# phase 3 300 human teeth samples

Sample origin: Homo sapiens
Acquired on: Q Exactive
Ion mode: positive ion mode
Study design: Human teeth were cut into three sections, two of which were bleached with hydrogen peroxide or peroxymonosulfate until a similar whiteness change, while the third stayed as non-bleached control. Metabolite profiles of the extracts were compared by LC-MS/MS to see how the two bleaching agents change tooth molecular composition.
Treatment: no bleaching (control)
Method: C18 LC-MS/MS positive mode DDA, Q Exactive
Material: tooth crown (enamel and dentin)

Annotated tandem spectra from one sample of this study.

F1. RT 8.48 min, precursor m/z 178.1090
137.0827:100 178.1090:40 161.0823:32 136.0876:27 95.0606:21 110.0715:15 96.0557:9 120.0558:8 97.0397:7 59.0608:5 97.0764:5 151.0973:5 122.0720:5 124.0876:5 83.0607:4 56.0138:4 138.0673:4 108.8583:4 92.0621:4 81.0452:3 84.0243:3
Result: Composition C8H12N5+; not identified further. (p = 1.00).
Assigned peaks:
- m/z 178.1090 precursor
- m/z 161.0823 C8H9N4+
- m/z 151.0973 C7H11N4+
- m/z 137.0827 C6H9N4+
- m/z 136.0876 C7H10N3+
- m/z 124.0876 C6H10N3+
- m/z 122.0720 C6H8N3+
- m/z 120.0558 C6H6N3+
- m/z 110.0715 C5H8N3+
- m/z 97.0764 C5H9N2+
- m/z 96.0557 C4H6N3+
- m/z 95.0606 C5H7N2+
- m/z 83.0607 C4H7N2+
- m/z 59.0608 C2H7N2+

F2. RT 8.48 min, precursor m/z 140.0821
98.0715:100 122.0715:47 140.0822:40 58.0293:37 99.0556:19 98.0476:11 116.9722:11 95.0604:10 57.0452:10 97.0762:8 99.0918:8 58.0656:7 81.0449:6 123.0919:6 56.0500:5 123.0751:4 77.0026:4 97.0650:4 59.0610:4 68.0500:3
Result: C6H10N3O+; most likely C6H9N3O as [M+H]+. No structure assigned. (p = 0.84).
Assigned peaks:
- m/z 140.0822 precursor
- m/z 122.0715 C6H8N3+
- m/z 99.0556 C4H7N2O+
- m/z 98.0715 C4H8N3+
- m/z 97.0762 C5H9N2+
- m/z 95.0604 C5H7N2+
- m/z 81.0449 C4H5N2+
- m/z 58.0656 C3H8N+
- m/z 58.0293 C2H4NO+
- m/z 57.0452 C2H5N2+
- m/z 56.0500 C3H6N+

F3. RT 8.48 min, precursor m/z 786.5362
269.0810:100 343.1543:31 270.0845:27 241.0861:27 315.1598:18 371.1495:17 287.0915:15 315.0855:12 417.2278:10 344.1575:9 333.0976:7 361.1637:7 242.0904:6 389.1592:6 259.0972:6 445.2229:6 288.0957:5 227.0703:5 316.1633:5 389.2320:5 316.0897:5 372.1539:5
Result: No confident match or formula.
